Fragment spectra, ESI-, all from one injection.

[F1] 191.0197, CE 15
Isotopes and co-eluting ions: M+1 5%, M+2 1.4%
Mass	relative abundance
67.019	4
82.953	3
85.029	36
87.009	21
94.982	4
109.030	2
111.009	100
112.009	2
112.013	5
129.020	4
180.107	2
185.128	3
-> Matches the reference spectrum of Citric acid. Formula C6H8O7, ion [M-H]-, structure O=C(O)CC(O)(CC(=O)O)C(=O)O. Compound class: Carboxylic acids and derivatives. Eluted at 1.0 min.
Peak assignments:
- 85.029 = C4H5O2-
- 87.009 = C3H3O3-
- 111.009 = C5H3O3- loss of CH4O4
- 129.020 = C5H5O4- loss of CH2O3

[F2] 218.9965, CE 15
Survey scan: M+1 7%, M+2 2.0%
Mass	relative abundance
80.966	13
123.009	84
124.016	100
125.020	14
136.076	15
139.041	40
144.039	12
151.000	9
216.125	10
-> Ion C7H7O6S-, likely [M-H]- of C7H8O6S; structure open. Likely class: Organic sulfuric acids and derivatives. Confidence 0.96. Eluted at 1.4 min.
Possible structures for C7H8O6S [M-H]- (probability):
- Methylpyrogallol sulfate 1, COc1cccc(O)c1OS(=O)(=O)O 0.09
- Methylpyrogallol sulfate 2, COc1cccc(OS(=O)(=O)O)c1O 0.07
- 2-methylpyrogallol sulfate, COc1c(O)cccc1OS(=O)(=O)O 0.04
- not listed 0.80
Peak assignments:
- 80.966 = HO3S-
- 139.041 = C7H7O3- loss of SO3

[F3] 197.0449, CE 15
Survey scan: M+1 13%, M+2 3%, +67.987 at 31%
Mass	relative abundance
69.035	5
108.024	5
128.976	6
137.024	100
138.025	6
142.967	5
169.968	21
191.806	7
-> The ion is C9H9O5-. Confidence 1.00. Eluted at 1.8 min.
Peak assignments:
- 69.035 = C4H5O-
- 137.024 = C7H5O3- loss of C2H4O2

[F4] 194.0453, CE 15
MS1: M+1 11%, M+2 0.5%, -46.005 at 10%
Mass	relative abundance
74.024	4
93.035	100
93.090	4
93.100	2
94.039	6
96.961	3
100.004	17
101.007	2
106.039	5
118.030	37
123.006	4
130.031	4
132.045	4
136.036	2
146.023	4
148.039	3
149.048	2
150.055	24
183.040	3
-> The ion is C9H8NO4-. Confidence 1.00. Eluted at 1.9 min.
Peak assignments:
- 93.035 = C6H5O-
- 100.004 = C3H2NO3- loss of C6H6O
- 118.030 = C7H4NO- loss of C2H4O3
- 150.055 = C8H8NO2- loss of CO2

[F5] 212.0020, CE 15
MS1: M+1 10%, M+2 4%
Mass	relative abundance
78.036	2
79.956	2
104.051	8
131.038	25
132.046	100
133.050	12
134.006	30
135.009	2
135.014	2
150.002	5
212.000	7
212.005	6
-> The ion is C8H6NO4S-. Confidence 1.00. Eluted at 2.6 min.
Peak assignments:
- 104.051 = C7H6N-
- 132.046 = C8H6NO- loss of SO3
- 134.006 = C7H4NS- loss of CH2O4
- 150.002 = C7H4NOS- loss of CH2O3
- 212.000 = C8H6NO4S- precursor

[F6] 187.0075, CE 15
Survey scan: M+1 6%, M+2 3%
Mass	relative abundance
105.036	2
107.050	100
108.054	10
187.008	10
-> The ion is C7H7O4S-. Likely class: Organic sulfuric acids and derivatives. Confidence 1.00. Eluted at 3.0 min.
Peak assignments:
- 107.050 = C7H7O- loss of SO3
- 187.008 = C7H7O4S- precursor

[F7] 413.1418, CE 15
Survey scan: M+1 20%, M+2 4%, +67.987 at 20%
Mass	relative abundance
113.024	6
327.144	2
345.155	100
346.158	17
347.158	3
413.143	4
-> The ion is C17H26NaO10-. This ion alone may not settle the call. Confidence 0.97. Eluted at 4.2 min.
Peak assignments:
- 113.024 = C5H5O3-
- 413.143 = C17H26NaO10- precursor

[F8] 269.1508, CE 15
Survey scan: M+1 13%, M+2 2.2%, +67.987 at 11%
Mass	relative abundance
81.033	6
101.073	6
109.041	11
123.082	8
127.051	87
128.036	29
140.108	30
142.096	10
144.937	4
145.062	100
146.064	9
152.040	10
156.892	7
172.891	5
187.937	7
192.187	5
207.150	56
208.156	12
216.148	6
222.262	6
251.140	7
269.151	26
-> The ion is C13H21N2O4-. Likely class: Carboxylic acids and derivatives. Confidence 1.00. Eluted at 4.4 min.
Peak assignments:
- 81.033 = C5H5O-
- 101.073 = C4H9N2O-
- 109.041 = C5H5N2O-
- 123.082 = C8H11O-
- 127.051 = C5H7N2O2-
- 128.036 = C5H6NO3-
- 140.108 = C8H14NO-
- 145.062 = C5H9N2O3-
- 207.150 = C12H19N2O- loss of CH2O3
- 251.140 = C13H19N2O3- loss of H2O
- 269.151 = C13H21N2O4- precursor

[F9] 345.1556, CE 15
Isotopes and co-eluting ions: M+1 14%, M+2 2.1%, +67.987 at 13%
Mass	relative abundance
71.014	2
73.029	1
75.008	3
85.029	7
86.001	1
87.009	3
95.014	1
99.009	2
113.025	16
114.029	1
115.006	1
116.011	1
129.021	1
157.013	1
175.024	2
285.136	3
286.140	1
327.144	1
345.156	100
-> The ion is C16H25O8-. Confidence 1.00. Eluted at 4.8 min.
Peak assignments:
- 71.014 = C3H3O2-
- 75.008 = C2H3O3-
- 85.029 = C4H5O2-
- 87.009 = C3H3O3-
- 95.014 = C5H3O2-
- 99.009 = C4H3O3-
- 113.025 = C5H5O3-
- 157.013 = C6H5O5-
- 175.024 = C6H7O6-
- 285.136 = C14H21O6- loss of C2H4O2
- 327.144 = C16H23O7- loss of H2O
- 345.156 = C16H25O8- precursor

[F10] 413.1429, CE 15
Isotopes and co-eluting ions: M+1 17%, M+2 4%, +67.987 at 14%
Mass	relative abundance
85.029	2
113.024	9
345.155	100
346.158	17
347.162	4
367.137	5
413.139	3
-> The ion is C17H26NaO10-. This ion alone may not settle the call. Confidence 0.97. Eluted at 4.9 min.
Peak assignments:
- 113.024 = C5H5O3-
- 367.137 = C16H24NaO8- loss of CH2O2
- 413.139 = C17H26NaO10- precursor

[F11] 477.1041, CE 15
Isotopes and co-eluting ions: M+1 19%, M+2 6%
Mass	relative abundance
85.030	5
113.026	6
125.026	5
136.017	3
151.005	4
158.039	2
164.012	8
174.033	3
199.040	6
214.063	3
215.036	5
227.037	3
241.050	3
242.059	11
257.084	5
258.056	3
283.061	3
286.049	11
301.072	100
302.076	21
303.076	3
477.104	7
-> Ion C22H21O12-, likely [M-H]- of C22H22O12; structure open. Likely class: Flavonoids. Confidence 0.93. Eluted at 4.9 min.
Possible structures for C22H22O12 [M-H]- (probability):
- Hesperetin 7-O-glucuronide, COc1ccc(C2CC(=O)c3c(O)cc(OC4OC(C(=O)O)C(O)C(O)C4O)cc3O2)cc1O 0.10
- not listed 0.90
Peak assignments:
- 85.030 = C4H5O2-
- 113.026 = C5H5O3-
- 125.026 = C6H5O3-
- 199.040 = C12H7O3-
- 215.036 = C12H7O4-
- 257.084 = C15H13O4-
- 301.072 = C16H13O6-
- 477.104 = C22H21O12- precursor

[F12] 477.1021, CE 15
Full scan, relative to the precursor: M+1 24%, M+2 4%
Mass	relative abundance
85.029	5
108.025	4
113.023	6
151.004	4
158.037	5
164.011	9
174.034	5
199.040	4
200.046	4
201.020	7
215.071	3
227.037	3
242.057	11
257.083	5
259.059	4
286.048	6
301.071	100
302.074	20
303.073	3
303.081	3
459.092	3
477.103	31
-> Ion C22H21O12-, likely [M-H]- of C22H22O12; structure open. Confidence 0.91. Eluted at 5.2 min.
Possible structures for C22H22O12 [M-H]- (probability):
- Hesperetin 7-O-glucuronide, COc1ccc(C2CC(=O)c3c(O)cc(OC4OC(C(=O)O)C(O)C(O)C4O)cc3O2)cc1O 0.10
- not listed 0.90
Peak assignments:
- 85.029 = C4H5O2-
- 113.023 = C5H5O3-
- 199.040 = C12H7O3-
- 257.083 = C15H13O4-
- 301.071 = C16H13O6-
- 477.103 = C22H21O12- precursor

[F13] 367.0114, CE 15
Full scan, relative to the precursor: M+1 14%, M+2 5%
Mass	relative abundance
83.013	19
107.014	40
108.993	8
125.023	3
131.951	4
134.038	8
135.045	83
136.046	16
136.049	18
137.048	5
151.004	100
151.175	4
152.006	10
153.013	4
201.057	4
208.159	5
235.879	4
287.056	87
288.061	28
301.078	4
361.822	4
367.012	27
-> Ion C15H11O9S-, likely [M-H]- of C15H12O9S; structure open. Likely class: Flavonoids. Confidence 0.96. Eluted at 5.4 min.
Possible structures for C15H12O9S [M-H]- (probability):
- O=C1CC(c2ccc(O)c(OS(=O)(=O)O)c2)Oc2cc(O)cc(O)c21 (in silico) 0.06
- O=C1CC(c2ccc(OS(=O)(=O)O)c(O)c2)Oc2cc(O)cc(O)c21 (in silico) 0.05
- not listed 0.89
Peak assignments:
- 83.013 = C4H3O2-
- 135.045 = C8H7O2-
- 287.056 = C15H11O6- loss of SO3
- 367.012 = C15H11O9S- precursor

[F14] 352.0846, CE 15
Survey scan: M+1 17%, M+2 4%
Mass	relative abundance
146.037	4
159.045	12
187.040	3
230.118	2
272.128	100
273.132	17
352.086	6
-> Ion C16H18NO6S-, likely [M-H]- of C16H19NO6S; structure open. Confidence 0.95. Eluted at 6.4 min.
Peak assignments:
- 159.045 = C10H7O2-
- 272.128 = C16H18NO3- loss of SO3
- 352.086 = C16H18NO6S- precursor

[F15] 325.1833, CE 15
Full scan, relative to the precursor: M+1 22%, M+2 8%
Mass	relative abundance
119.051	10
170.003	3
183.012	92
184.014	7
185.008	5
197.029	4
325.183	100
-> Ion C18H29O3S-, likely [M-H]- of C18H30O3S; structure open. Likely class: Benzene and substituted derivatives. Confidence 1.00. Eluted at 7.8 min.
Possible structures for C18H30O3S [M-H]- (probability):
- 4-dodecan-6-ylbenzenesulfonic acid, CCCCCCC(CCCCC)c1ccc(S(=O)(=O)O)cc1 0.24
- 4-dodecan-3-ylbenzenesulfonic acid, CCCCCCCCCC(CC)c1ccc(S(=O)(=O)O)cc1 0.13
- 4-dodecan-5-ylbenzenesulfonic acid, CCCCCCCC(CCCC)c1ccc(S(=O)(=O)O)cc1 0.11
- Dodecylbenzenesulfonic acid, CCCCCCCCCCCCc1ccc(S(=O)(=O)O)cc1 0.05
- 4-dodecan-4-ylbenzenesulfonic acid, CCCCCCCCC(CCC)c1ccc(S(=O)(=O)O)cc1 0.04
- not listed 0.43
Peak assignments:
- 119.051 = C8H7O-
- 183.012 = C8H7O3S-
- 197.029 = C9H9O3S-
- 325.183 = C18H29O3S- precursor

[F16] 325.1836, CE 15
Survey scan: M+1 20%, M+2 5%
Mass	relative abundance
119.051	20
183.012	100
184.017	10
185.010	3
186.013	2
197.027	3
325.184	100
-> Ion C18H29O3S-, likely [M-H]- of C18H30O3S; structure open. Likely class: Benzene and substituted derivatives. Confidence 0.99. Eluted at 8.0 min.
Possible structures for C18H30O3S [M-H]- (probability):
- 4-dodecan-6-ylbenzenesulfonic acid, CCCCCCC(CCCCC)c1ccc(S(=O)(=O)O)cc1 0.24
- 4-dodecan-3-ylbenzenesulfonic acid, CCCCCCCCCC(CC)c1ccc(S(=O)(=O)O)cc1 0.13
- 4-dodecan-5-ylbenzenesulfonic acid, CCCCCCCC(CCCC)c1ccc(S(=O)(=O)O)cc1 0.11
- Dodecylbenzenesulfonic acid, CCCCCCCCCCCCc1ccc(S(=O)(=O)O)cc1 0.05
- 4-dodecan-4-ylbenzenesulfonic acid, CCCCCCCCC(CCC)c1ccc(S(=O)(=O)O)cc1 0.04
- not listed 0.43
Peak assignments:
- 119.051 = C8H7O-
- 183.012 = C8H7O3S-
- 325.184 = C18H29O3S- precursor

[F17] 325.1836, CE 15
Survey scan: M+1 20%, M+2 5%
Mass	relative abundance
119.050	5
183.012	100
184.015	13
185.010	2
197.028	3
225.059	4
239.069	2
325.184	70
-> Ion C18H29O3S-, likely [M-H]- of C18H30O3S; structure open. Likely class: Benzene and substituted derivatives. Confidence 0.99. Eluted at 8.2 min.
Possible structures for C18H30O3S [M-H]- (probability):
- 4-dodecan-6-ylbenzenesulfonic acid, CCCCCCC(CCCCC)c1ccc(S(=O)(=O)O)cc1 0.24
- 4-dodecan-3-ylbenzenesulfonic acid, CCCCCCCCCC(CC)c1ccc(S(=O)(=O)O)cc1 0.13
- 4-dodecan-5-ylbenzenesulfonic acid, CCCCCCCC(CCCC)c1ccc(S(=O)(=O)O)cc1 0.11
- Dodecylbenzenesulfonic acid, CCCCCCCCCCCCc1ccc(S(=O)(=O)O)cc1 0.05
- 4-dodecan-4-ylbenzenesulfonic acid, CCCCCCCCC(CCC)c1ccc(S(=O)(=O)O)cc1 0.04
- not listed 0.43
Peak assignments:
- 119.050 = C8H7O-
- 183.012 = C8H7O3S-
- 225.059 = C11H13O3S-
- 325.184 = C18H29O3S- precursor

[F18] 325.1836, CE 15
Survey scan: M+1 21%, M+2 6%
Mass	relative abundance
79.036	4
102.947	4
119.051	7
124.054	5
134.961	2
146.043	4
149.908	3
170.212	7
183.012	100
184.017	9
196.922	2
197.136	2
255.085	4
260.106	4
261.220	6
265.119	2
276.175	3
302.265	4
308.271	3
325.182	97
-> Ion C18H29O3S-, likely [M-H]- of C18H30O3S; structure open. Likely class: Benzene and substituted derivatives. Confidence 0.99. Eluted at 8.3 min.
Possible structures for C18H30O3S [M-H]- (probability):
- Dodecylbenzenesulfonic acid, CCCCCCCCCCCCc1ccc(S(=O)(=O)O)cc1 0.30
- 4-dodecan-3-ylbenzenesulfonic acid, CCCCCCCCCC(CC)c1ccc(S(=O)(=O)O)cc1 0.09
- 2-dodecylbenzenesulfonic acid, CCCCCCCCCCCCc1ccccc1S(=O)(=O)O 0.06
- not listed 0.55
Peak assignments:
- 119.051 = C8H7O-
- 183.012 = C8H7O3S-
- 325.182 = C18H29O3S- precursor

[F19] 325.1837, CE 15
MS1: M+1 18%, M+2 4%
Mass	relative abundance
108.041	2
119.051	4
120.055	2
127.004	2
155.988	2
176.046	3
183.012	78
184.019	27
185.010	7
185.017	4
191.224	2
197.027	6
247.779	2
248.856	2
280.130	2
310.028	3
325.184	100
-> Ion C18H29O3S-, likely [M-H]- of C18H30O3S; structure open. Likely class: Benzene and substituted derivatives. Confidence 0.95. Eluted at 8.6 min.
Possible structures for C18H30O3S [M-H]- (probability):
- 4-dodecan-6-ylbenzenesulfonic acid, CCCCCCC(CCCCC)c1ccc(S(=O)(=O)O)cc1 0.24
- 4-dodecan-3-ylbenzenesulfonic acid, CCCCCCCCCC(CC)c1ccc(S(=O)(=O)O)cc1 0.13
- 4-dodecan-5-ylbenzenesulfonic acid, CCCCCCCC(CCCC)c1ccc(S(=O)(=O)O)cc1 0.11
- Dodecylbenzenesulfonic acid, CCCCCCCCCCCCc1ccc(S(=O)(=O)O)cc1 0.05
- 4-dodecan-4-ylbenzenesulfonic acid, CCCCCCCCC(CCC)c1ccc(S(=O)(=O)O)cc1 0.04
- not listed 0.43
Peak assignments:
- 119.051 = C8H7O-
- 183.012 = C8H7O3S-
- 197.027 = C9H9O3S-
- 325.184 = C18H29O3S- precursor

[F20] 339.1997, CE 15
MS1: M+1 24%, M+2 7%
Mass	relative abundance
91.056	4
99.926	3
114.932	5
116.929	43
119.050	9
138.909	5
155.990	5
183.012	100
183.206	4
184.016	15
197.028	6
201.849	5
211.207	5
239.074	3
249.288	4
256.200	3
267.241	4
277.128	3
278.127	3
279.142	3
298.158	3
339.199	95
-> Ion C19H31O3S-, likely [M-H]- of C19H32O3S; structure open. Confidence 0.91. Eluted at 9.9 min.
Possible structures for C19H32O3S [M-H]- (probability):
- 4-tridecylbenzenesulfonic acid, CCCCCCCCCCCCCc1ccc(S(=O)(=O)O)cc1 0.38
- 4-tridecan-3-ylbenzenesulfonic acid, CCCCCCCCCCC(CC)c1ccc(S(=O)(=O)O)cc1 0.05
- 3-tridecylbenzenesulfonic acid, CCCCCCCCCCCCCc1cccc(S(=O)(=O)O)c1 0.03
- not listed 0.54
Peak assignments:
- 91.056 = C7H7-
- 119.050 = C8H7O-
- 183.012 = C8H7O3S-
- 197.028 = C9H9O3S-
- 211.207 = C14H27O-
- 339.199 = C19H31O3S- precursor

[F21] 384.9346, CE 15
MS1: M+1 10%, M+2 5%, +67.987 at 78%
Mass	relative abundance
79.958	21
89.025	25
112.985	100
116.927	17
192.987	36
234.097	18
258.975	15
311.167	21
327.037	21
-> Not annotated. Eluted at 11.9 min.

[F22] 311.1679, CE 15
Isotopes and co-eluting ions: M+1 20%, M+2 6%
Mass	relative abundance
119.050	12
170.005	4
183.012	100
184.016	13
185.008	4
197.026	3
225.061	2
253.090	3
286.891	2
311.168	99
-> Ion C17H27O3S-, likely [M-H]- of C17H28O3S; structure open. Likely class: Benzene and substituted derivatives. Confidence 0.98. Eluted at 12.9 min.
Possible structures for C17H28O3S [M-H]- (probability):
- 4-undecan-3-ylbenzenesulfonic acid, CCCCCCCCC(CC)c1ccc(S(=O)(=O)O)cc1 0.13
- 4-undecan-6-ylbenzenesulfonic acid, CCCCCC(CCCCC)c1ccc(S(=O)(=O)O)cc1 0.11
- C11-LAS, CCCCCCC(CCCC)c1ccc(S(=O)(=O)O)cc1 0.07
- 4-undecan-2-ylbenzenesulfonic acid, CCCCCCCCCC(C)c1ccc(S(=O)(=O)O)cc1 0.07
- not listed 0.62
Peak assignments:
- 119.050 = C8H7O-
- 183.012 = C8H7O3S-
- 311.168 = C17H27O3S- precursor

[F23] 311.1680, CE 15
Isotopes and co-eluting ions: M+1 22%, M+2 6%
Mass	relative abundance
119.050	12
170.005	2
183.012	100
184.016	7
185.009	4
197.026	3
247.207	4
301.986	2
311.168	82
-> Ion C17H27O3S-, likely [M-H]- of C17H28O3S; structure open. Likely class: Benzene and substituted derivatives. Confidence 0.98. Eluted at 13.0 min.
Possible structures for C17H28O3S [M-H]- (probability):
- 4-undecan-3-ylbenzenesulfonic acid, CCCCCCCCC(CC)c1ccc(S(=O)(=O)O)cc1 0.13
- 4-undecan-6-ylbenzenesulfonic acid, CCCCCC(CCCCC)c1ccc(S(=O)(=O)O)cc1 0.11
- C11-LAS, CCCCCCC(CCCC)c1ccc(S(=O)(=O)O)cc1 0.07
- 4-undecan-2-ylbenzenesulfonic acid, CCCCCCCCCC(C)c1ccc(S(=O)(=O)O)cc1 0.07
- not listed 0.62
Peak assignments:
- 119.050 = C8H7O-
- 183.012 = C8H7O3S-
- 311.168 = C17H27O3S- precursor

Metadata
Mass spectrometer: Waters SYNAPT G2-S
